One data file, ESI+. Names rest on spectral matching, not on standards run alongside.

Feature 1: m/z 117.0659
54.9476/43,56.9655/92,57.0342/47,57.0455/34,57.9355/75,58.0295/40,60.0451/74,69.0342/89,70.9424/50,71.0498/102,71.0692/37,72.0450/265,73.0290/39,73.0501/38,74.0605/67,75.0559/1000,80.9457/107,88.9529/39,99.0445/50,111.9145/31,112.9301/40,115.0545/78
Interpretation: Likely formula C4H8N2O2 ([M+H]+, ion C4H9N2O2+). Estimated probability 0.96. Retention 3.7 min.
Fragment ions: 57.0342 C3H5O+ (CH4N2O lost); 60.0451 C2H6NO+ (C2H3NO lost); 72.0450 C3H6NO+ (CH3NO lost); 74.0605 C3H8NO+ (HNCO lost); 75.0559 C2H7N2O+ (C2H2O lost)
Structure candidates for C4H8N2O2 [M+H]+, most likely first: 0.20 CC(=O)NNC(C)=O; 0.11 N-Acetylglycinamide, CC(=O)NCC(N)=O; 0.05 N-(formamidomethyl)acetamide, CC(=O)NCNC=O; 0.64 not listed

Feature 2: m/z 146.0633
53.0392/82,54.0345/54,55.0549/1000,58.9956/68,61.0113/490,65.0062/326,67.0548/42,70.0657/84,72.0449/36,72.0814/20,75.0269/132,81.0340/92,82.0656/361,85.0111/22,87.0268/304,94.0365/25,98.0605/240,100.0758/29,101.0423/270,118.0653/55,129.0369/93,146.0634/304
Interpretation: Composition C6H12NOS+; not identified further. Estimated probability 1.00. Retention 3.8 min.
Fragment ions: 53.0392 C4H5+ (C2H7NOS lost); 54.0345 C3H4N+ (C3H8OS lost); 55.0549 C4H7+ (C2H5NOS lost); 58.9956 C2H3S+ (C4H9NO lost); 61.0113 C2H5S+ (C4H7NO lost); 65.0062 CH5OS+ (C5H7N lost); 67.0548 C5H7+ (CH5NOS lost); 70.0657 C4H8N+ (C2H4OS lost); 75.0269 C3H7S+ (C3H5NO lost); 81.0340 C5H5O+ (CH7NS lost); 82.0656 C5H8N+ (CH4OS lost); 87.0268 C4H7S+ (C2H5NO lost); 98.0605 C5H8NO+ (CH4S lost); 101.0423 C5H9S+ (CH3NO lost); 129.0369 C6H9OS+ (NH3 lost); 146.0634 C6H12NOS+ (precursor)

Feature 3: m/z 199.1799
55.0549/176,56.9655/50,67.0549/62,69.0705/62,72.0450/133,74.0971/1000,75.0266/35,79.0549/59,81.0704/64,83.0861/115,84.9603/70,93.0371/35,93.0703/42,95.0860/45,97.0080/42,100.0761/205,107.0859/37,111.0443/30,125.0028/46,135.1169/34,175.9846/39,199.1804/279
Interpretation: Likely formula C11H22N2O ([M+H]+, ion C11H23N2O+). Estimated probability 0.98. Retention 3.6 min.
Fragment ions: 55.0549 C4H7+ (C7H16N2O lost); 67.0549 C5H7+ (C6H16N2O lost); 69.0705 C5H9+ (C6H14N2O lost); 72.0450 C3H6NO+ (C8H17N lost); 74.0971 C4H12N+ (C7H11NO lost); 79.0549 C6H7+ (C5H16N2O lost); 81.0704 C6H9+ (C5H14N2O lost); 83.0861 C6H11+ (C5H12N2O lost); 93.0703 C7H9+ (C4H14N2O lost); 95.0860 C7H11+ (C4H12N2O lost); 100.0761 C5H10NO+ (C6H13N lost); 199.1804 C11H23N2O+ (precursor)
Structure candidates for C11H22N2O [M+H]+, most likely first: 0.22 3-cyclohexyl-1,1-diethylurea, CCN(CC)C(=O)NC1CCCCC1; 0.04 3-(cyclopentylmethyl)-1,1-diethylurea, CCN(CC)C(=O)NCC1CCCC1; 0.74 not listed

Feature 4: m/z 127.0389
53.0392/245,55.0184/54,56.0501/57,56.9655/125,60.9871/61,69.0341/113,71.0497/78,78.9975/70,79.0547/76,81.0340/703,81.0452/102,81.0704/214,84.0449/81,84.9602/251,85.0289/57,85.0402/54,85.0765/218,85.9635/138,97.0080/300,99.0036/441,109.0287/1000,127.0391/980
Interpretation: Composition C6H7O3+; not identified further. Estimated probability 0.99. Retention 3.9 min.
Fragment ions: 53.0392 C4H5+ (C2H2O3 lost); 55.0184 C3H3O+ (C3H4O2 lost); 69.0341 C4H5O+ (C2H2O2 lost); 71.0497 C4H7O+ (C2O2 lost); 81.0340 C5H5O+ (CH2O2 lost); 85.0289 C4H5O2+ (C2H2O lost); 109.0287 C6H5O2+ (H2O lost); 127.0391 C6H7O3+ (precursor)

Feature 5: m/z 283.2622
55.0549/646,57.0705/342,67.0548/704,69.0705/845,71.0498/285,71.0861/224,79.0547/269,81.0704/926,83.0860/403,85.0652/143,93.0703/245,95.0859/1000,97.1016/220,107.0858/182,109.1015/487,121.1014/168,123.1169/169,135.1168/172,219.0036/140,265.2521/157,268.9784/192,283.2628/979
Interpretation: Likely formula C18H34O2 ([M+H]+, ion C18H35O2+). Estimated probability 0.80. Retention 3.7 min.
Fragment ions: 55.0549 C4H7+; 57.0705 C4H9+; 67.0548 C5H7+; 69.0705 C5H9+; 71.0498 C4H7O+; 71.0861 C5H11+; 79.0547 C6H7+; 81.0704 C6H9+; 83.0860 C6H11+; 85.0652 C5H9O+ (C13H26O lost); 93.0703 C7H9+ (C11H26O2 lost); 95.0859 C7H11+ (C11H24O2 lost); 97.1016 C7H13+ (C11H22O2 lost); 107.0858 C8H11+ (C10H24O2 lost); 109.1015 C8H13+ (C10H22O2 lost); 121.1014 C9H13+ (C9H22O2 lost); 123.1169 C9H15+ (C9H20O2 lost); 135.1168 C10H15+ (C8H20O2 lost); 283.2628 C18H35O2+ (precursor)

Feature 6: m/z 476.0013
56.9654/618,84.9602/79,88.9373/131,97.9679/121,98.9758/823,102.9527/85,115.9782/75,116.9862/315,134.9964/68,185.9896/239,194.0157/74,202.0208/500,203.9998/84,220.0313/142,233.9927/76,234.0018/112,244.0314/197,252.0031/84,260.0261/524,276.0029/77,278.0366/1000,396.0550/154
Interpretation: Unassigned. Retention 3.6 min.

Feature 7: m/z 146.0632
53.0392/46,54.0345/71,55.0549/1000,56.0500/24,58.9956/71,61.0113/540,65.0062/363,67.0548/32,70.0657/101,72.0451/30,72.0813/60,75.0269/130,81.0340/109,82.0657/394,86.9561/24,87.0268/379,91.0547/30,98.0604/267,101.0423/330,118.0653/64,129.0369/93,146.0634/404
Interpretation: Composition C6H12NOS+; not identified further. Likely class: Sulfoxides. Estimated probability 1.00. Retention 3.9 min.
Fragment ions: 53.0392 C4H5+ (C2H7NOS lost); 54.0345 C3H4N+ (C3H8OS lost); 55.0549 C4H7+ (C2H5NOS lost); 58.9956 C2H3S+ (C4H9NO lost); 61.0113 C2H5S+ (C4H7NO lost); 65.0062 CH5OS+ (C5H7N lost); 70.0657 C4H8N+ (C2H4OS lost); 72.0813 C4H10N+ (C2H2OS lost); 75.0269 C3H7S+ (C3H5NO lost); 81.0340 C5H5O+ (CH7NS lost); 82.0657 C5H8N+ (CH4OS lost); 87.0268 C4H7S+ (C2H5NO lost); 98.0604 C5H8NO+ (CH4S lost); 101.0423 C5H9S+ (CH3NO lost); 129.0369 C6H9OS+ (NH3 lost); 146.0634 C6H12NOS+ (precursor)

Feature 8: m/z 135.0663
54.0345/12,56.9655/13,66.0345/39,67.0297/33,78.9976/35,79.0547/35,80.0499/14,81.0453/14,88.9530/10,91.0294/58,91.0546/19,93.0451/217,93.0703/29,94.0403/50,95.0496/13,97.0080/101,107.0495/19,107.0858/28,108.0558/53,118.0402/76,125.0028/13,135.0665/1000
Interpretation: Likely formula C6H6N4 ([M+H]+, ion C6H7N4+). Estimated probability 1.00. Retention 3.8 min.
Fragment ions: 54.0345 C3H4N+ (C3H3N3 lost); 66.0345 C4H4N+ (C2H3N3 lost); 67.0297 C3H3N2+ (C3H4N2 lost); 80.0499 C5H6N+ (CHN3 lost); 81.0453 C4H5N2+ (C2H2N2 lost); 91.0294 C5H3N2+ (CH4N2 lost); 93.0451 C5H5N2+ (CH2N2 lost); 94.0403 C4H4N3+ (C2H3N lost); 108.0558 C5H6N3+ (HCN lost); 118.0402 C6H4N3+ (NH3 lost); 135.0665 C6H7N4+ (precursor)
Structure candidates for C6H6N4 [M+H]+, most likely first: 0.18 2-amino-4-methylpyrimidine-5-carbonitrile, Cc1nc(N)ncc1C#N; 0.82 not listed

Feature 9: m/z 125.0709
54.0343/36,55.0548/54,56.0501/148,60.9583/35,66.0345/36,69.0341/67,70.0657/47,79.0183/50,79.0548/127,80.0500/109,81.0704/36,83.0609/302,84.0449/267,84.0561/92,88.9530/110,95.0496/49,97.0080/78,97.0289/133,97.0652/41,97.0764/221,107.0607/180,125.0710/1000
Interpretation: Composition C6H9N2O+; not identified further. Estimated probability 0.94. Retention 3.9 min.
Fragment ions: 54.0343 C3H4N+ (C3H5NO lost); 55.0548 C4H7+ (C2H2N2O lost); 56.0501 C3H6N+ (C3H3NO lost); 66.0345 C4H4N+ (C2H5NO lost); 69.0341 C4H5O+ (C2H4N2 lost); 70.0657 C4H8N+ (C2HNO lost); 79.0183 C5H3O+ (CH6N2 lost); 80.0500 C5H6N+ (CH3NO lost); 83.0609 C4H7N2+ (C2H2O lost); 84.0449 C4H6NO+ (C2H3N lost); 97.0764 C5H9N2+ (CO lost); 107.0607 C6H7N2+ (H2O lost); 125.0710 C6H9N2O+ (precursor)

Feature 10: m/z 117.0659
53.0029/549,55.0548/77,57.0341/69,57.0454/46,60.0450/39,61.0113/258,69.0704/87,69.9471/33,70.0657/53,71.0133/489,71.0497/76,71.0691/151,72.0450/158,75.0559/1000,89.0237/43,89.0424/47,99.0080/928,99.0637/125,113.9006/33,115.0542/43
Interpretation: Likely formula C4H8N2O2 ([M+H]+, ion C4H9N2O2+). Estimated probability 0.94. Retention 4.1 min.
Fragment ions: 53.0029 C3HO+ (CH8N2O lost); 57.0341 C3H5O+ (CH4N2O lost); 57.0454 C2H5N2+ (C2H4O2 lost); 71.0133 C3H3O2+ (CH6N2 lost); 72.0450 C3H6NO+ (CH3NO lost); 75.0559 C2H7N2O+ (C2H2O lost)
Structure candidates for C4H8N2O2 [M+H]+, most likely first: 0.17 CC(=O)NNC(C)=O; 0.83 not listed

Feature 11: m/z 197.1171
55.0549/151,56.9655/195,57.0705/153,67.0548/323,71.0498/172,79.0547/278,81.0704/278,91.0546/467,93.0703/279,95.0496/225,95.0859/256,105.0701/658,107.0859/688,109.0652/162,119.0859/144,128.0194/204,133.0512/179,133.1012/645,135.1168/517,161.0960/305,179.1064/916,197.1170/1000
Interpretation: Formula C11H16O3, ion [M+H]+. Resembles Loliolide (CC1(C)CC(O)CC2(C)OC(=O)C=C12) but not peak for peak; possibly an isomer. Retention 3.8 min.
Fragment ions: 79.0547 C6H7+ (C5H10O3 lost); 81.0704 C6H9+ (C5H8O3 lost); 91.0546 C7H7+ (C4H10O3 lost); 93.0703 C7H9+ (C4H8O3 lost); 95.0496 C6H7O+ (C5H10O2 lost); 95.0859 C7H11+ (C4H6O3 lost); 105.0701 C8H9+ (C3H8O3 lost); 107.0859 C8H11+ (C3H6O3 lost); 109.0652 C7H9O+ (C4H8O2 lost); 119.0859 C9H11+ (C2H6O3 lost); 133.1012 C10H13+ (CH2O2 + H2O lost); 135.1168 C10H15+ (CH2O3 lost); 161.0960 C11H13O+ (2 H2O lost); 179.1064 C11H15O2+ (H2O lost); 197.1170 C11H17O3+ (precursor)

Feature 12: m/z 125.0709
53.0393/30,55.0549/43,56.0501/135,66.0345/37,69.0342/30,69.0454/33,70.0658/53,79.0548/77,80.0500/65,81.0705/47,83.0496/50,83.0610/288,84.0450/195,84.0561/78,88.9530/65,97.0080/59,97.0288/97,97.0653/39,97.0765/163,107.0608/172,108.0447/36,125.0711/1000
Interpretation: Composition C6H9N2O+; not identified further. Estimated probability 0.94. Retention 3.7 min.
Fragment ions: 53.0393 C4H5+ (C2H4N2O lost); 55.0549 C4H7+ (C2H2N2O lost); 56.0501 C3H6N+ (C3H3NO lost); 66.0345 C4H4N+ (C2H5NO lost); 69.0342 C4H5O+ (C2H4N2 lost); 69.0454 C3H5N2+ (C3H4O lost); 70.0658 C4H8N+ (C2HNO lost); 80.0500 C5H6N+ (CH3NO lost); 83.0496 C5H7O+ (CH2N2 lost); 83.0610 C4H7N2+ (C2H2O lost); 84.0450 C4H6NO+ (C2H3N lost); 97.0765 C5H9N2+ (CO lost); 107.0608 C6H7N2+ (H2O lost); 108.0447 C6H6NO+ (NH3 lost); 125.0711 C6H9N2O+ (precursor)

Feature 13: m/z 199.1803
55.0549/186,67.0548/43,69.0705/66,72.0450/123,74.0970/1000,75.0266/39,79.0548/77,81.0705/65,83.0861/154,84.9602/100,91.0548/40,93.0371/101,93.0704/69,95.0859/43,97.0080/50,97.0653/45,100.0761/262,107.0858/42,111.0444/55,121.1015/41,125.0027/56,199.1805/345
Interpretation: Likely formula C11H22N2O ([M+H]+, ion C11H23N2O+). Estimated probability 0.93. Retention 3.8 min.
Fragment ions: 55.0549 C4H7+ (C7H16N2O lost); 67.0548 C5H7+ (C6H16N2O lost); 69.0705 C5H9+ (C6H14N2O lost); 72.0450 C3H6NO+ (C8H17N lost); 74.0970 C4H12N+ (C7H11NO lost); 79.0548 C6H7+ (C5H16N2O lost); 81.0705 C6H9+ (C5H14N2O lost); 83.0861 C6H11+ (C5H12N2O lost); 91.0548 C7H7+ (C4H16N2O lost); 93.0704 C7H9+ (C4H14N2O lost); 95.0859 C7H11+ (C4H12N2O lost); 97.0653 C6H9O+ (C5H14N2 lost); 100.0761 C5H10NO+ (C6H13N lost); 107.0858 C8H11+ (C3H12N2O lost); 121.1015 C9H13+ (C2H10N2O lost); 199.1805 C11H23N2O+ (precursor)
Structure candidates for C11H22N2O [M+H]+, most likely first: 0.07 3-cyclohexyl-1,1-diethylurea, CCN(CC)C(=O)NC1CCCCC1; 0.03 3-(cyclopentylmethyl)-1,1-diethylurea, CCN(CC)C(=O)NCC1CCCC1; 0.90 not listed

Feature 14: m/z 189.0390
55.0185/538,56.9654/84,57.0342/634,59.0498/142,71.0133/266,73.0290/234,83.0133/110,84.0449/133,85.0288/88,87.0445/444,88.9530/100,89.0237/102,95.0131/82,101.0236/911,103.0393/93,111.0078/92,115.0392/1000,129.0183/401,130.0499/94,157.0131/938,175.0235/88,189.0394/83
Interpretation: Composition C7H9O6+; not identified further. Estimated probability 1.00. Retention 4.0 min.
Fragment ions: 55.0185 C3H3O+ (C4H6O5 lost); 57.0342 C3H5O+ (C4H4O5 lost); 59.0498 C3H7O+ (C4H2O5 lost); 71.0133 C3H3O2+ (C4H6O4 lost); 73.0290 C3H5O2+ (C4H4O4 lost); 83.0133 C4H3O2+ (C3H6O4 lost); 85.0288 C4H5O2+ (C3H4O4 lost); 87.0445 C4H7O2+ (C3H2O4 lost); 89.0237 C3H5O3+ (C4H4O3 lost); 95.0131 C5H3O2+ (C2H6O4 lost); 101.0236 C4H5O3+ (C3H4O3 lost); 103.0393 C4H7O3+ (C3H2O3 lost); 111.0078 C5H3O3+ (C2H6O3 lost); 115.0392 C5H7O3+ (C2H2O3 lost); 129.0183 C5H5O4+ (C2H4O2 lost); 157.0131 C6H5O5+ (CH4O lost); 175.0235 C6H7O6+ (CH2 lost); 189.0394 C7H9O6+ (precursor)

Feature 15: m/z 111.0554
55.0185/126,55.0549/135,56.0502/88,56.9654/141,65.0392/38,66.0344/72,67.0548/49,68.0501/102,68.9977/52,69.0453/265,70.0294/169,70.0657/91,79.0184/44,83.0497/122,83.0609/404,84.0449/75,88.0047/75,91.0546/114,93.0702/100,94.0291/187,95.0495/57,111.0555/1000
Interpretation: Composition C5H7N2O+; not identified further. Estimated probability 0.96. Retention 3.7 min.
Fragment ions: 55.0185 C3H3O+ (C2H4N2 lost); 55.0549 C4H7+ (CN2O lost); 56.0502 C3H6N+ (C2HNO lost); 66.0344 C4H4N+ (CH3NO lost); 68.0501 C4H6N+ (HNCO lost); 69.0453 C3H5N2+ (C2H2O lost); 70.0294 C3H4NO+ (C2H3N lost); 83.0609 C4H7N2+ (CO lost); 84.0449 C4H6NO+ (HCN lost); 94.0291 C5H4NO+ (NH3 lost); 111.0555 C5H7N2O+ (precursor)

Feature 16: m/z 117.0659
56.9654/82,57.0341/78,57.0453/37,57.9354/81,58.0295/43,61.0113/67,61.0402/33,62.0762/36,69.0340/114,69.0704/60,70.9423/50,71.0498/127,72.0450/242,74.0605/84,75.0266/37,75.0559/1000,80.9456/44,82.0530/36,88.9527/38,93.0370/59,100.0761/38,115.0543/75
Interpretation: Likely formula C4H8N2O2 ([M+H]+, ion C4H9N2O2+). Estimated probability 0.96. Retention 3.9 min.
Fragment ions: 57.0341 C3H5O+ (CH4N2O lost); 58.0295 C2H4NO+ (C2H5NO lost); 72.0450 C3H6NO+ (CH3NO lost); 74.0605 C3H8NO+ (HNCO lost); 75.0559 C2H7N2O+ (C2H2O lost)
Structure candidates for C4H8N2O2 [M+H]+, most likely first: 0.20 CC(=O)NNC(C)=O; 0.11 N-Acetylglycinamide, CC(=O)NCC(N)=O; 0.05 N-(formamidomethyl)acetamide, CC(=O)NCNC=O; 0.64 not listed

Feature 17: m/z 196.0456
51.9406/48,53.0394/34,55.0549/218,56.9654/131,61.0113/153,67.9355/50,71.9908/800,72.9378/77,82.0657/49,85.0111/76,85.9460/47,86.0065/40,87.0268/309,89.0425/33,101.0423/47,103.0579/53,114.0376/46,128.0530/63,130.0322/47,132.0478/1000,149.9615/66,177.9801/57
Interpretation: Likely formula C6H13NO2S2 ([M+H]+, ion C6H14NO2S2+). Estimated probability 0.96. Retention 3.8 min.
Fragment ions: 55.0549 C4H7+ (C2H7NO2S2 lost); 61.0113 C2H5S+ (C4H9NO2S lost); 71.9908 C2H2NS+ (C4H12O2S lost); 82.0657 C5H8N+ (CH6O2S2 lost); 85.0111 C4H5S+ (C2H9NO2S lost); 86.0065 C3H4NS+ (C3H10O2S lost); 87.0268 C4H7S+ (C2H7NO2S lost); 101.0423 C5H9S+ (CH5NO2S lost); 103.0579 C5H11S+ (CH3NO2S lost); 114.0376 C5H8NS+ (CH6O2S lost); 128.0530 C6H10NS+ (H4O2S lost); 130.0322 C5H8NOS+ (CH6OS lost); 132.0478 C5H10NOS+ (CH4OS lost)

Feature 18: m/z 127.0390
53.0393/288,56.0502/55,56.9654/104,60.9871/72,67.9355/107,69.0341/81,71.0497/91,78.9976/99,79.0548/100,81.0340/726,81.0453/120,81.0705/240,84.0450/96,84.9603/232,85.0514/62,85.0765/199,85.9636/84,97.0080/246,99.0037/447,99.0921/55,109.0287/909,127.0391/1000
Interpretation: Composition C6H7O3+; not identified further. Estimated probability 0.99. Retention 3.7 min.
Fragment ions: 53.0393 C4H5+ (C2H2O3 lost); 69.0341 C4H5O+ (C2H2O2 lost); 71.0497 C4H7O+ (C2O2 lost); 81.0340 C5H5O+ (CH2O2 lost); 109.0287 C6H5O2+ (H2O lost); 127.0391 C6H7O3+ (precursor)

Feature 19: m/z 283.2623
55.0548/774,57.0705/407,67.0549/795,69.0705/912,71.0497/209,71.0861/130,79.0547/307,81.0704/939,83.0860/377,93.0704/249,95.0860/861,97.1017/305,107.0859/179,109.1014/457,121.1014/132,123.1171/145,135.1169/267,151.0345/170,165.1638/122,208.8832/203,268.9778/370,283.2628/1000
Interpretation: Likely formula C18H34O2 ([M+H]+, ion C18H35O2+). Estimated probability 0.79. Retention 3.9 min.
Fragment ions: 55.0548 C4H7+; 57.0705 C4H9+; 67.0549 C5H7+; 69.0705 C5H9+; 71.0497 C4H7O+; 71.0861 C5H11+; 79.0547 C6H7+; 81.0704 C6H9+; 83.0860 C6H11+; 93.0704 C7H9+ (C11H26O2 lost); 95.0860 C7H11+ (C11H24O2 lost); 97.1017 C7H13+ (C11H22O2 lost); 107.0859 C8H11+ (C10H24O2 lost); 109.1014 C8H13+ (C10H22O2 lost); 121.1014 C9H13+ (C9H22O2 lost); 123.1171 C9H15+ (C9H20O2 lost); 135.1169 C10H15+ (C8H20O2 lost); 165.1638 C12H21+ (C6H14O2 lost); 283.2628 C18H35O2+ (precursor)

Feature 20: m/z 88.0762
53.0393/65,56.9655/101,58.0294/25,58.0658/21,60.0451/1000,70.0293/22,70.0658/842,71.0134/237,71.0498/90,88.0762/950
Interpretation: Likely formula C4H9NO ([M+H]+, ion C4H10NO+). Estimated probability 0.91. Retention 3.9 min.
Fragment ions: 53.0393 C4H5+ (H2O + NH3 lost); 60.0451 C2H6NO+ (C2H4 lost); 70.0658 C4H8N+ (H2O lost); 71.0498 C4H7O+ (NH3 lost); 88.0762 C4H10NO+ (precursor)
Structure candidates for C4H9NO [M+H]+, most likely first: 0.41 N-ethylacetamide, CCNC(C)=O; 0.06 3-methylazetidin-2-ol, CC1CNC1O; 0.06 1-methylazetidin-2-ol, CN1CCC1O; 0.04 2-methylazetidin-2-ol, CC1(O)CCN1; 0.43 not listed

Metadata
Source: Arabidopsis thaliana
Mass spectrometer: Q Exactive
Study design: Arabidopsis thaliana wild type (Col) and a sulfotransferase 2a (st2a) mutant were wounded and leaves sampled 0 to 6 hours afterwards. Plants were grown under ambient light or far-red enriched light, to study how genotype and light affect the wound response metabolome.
Treatment: wounding
Genotype: wild type (Col)
Extract: methanol-water (1:1)
Material: leaves
Setting: far-red enriched light
Method: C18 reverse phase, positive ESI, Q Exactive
Time: 0 h after wounding
Project: Athaliana WT mutant 0-6h positive mode
MassIVE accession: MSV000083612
